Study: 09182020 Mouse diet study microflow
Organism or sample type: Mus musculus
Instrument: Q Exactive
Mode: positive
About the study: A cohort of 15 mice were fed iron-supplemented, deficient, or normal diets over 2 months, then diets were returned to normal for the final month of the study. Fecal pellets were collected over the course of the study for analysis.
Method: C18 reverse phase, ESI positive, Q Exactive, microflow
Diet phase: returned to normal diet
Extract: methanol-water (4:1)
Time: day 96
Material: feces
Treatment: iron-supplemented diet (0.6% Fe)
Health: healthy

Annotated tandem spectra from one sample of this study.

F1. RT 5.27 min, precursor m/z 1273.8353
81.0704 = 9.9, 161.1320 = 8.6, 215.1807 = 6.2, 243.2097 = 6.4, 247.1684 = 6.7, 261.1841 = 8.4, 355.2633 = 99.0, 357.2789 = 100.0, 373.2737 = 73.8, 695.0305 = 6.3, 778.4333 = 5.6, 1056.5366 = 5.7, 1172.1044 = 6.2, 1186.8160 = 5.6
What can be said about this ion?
Unassigned.

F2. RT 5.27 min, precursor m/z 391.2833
105.0703 = 8.5 C8H9+, 107.0860 = 8.8 C8H11+, 133.1013 = 10.1 C10H13+, 147.1170 = 11.5 C11H15+, 149.0234 = 13.9 C8H5O3+, 159.1169 = 22.1 C12H15+, 161.1326 = 10.0 C12H17+, 213.1641 = 9.9 C16H21+, 215.1793 = 11.9 C16H23+, 319.2421 = 10.0 C24H31+, 327.2685 = 17.7 C23H35O+, 337.2523 = 19.7 C24H33O+, 355.2632 = 100.0 C24H35O2+, 373.2736 = 26.6 C24H37O3+
What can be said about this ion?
The ion is C24H39O4+. Class: Steroids and steroid derivatives. Confidence 0.99.

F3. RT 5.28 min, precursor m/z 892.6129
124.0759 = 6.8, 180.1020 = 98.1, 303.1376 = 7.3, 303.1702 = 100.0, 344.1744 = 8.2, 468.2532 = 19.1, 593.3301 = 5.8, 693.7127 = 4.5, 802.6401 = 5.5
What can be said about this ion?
Not annotated.
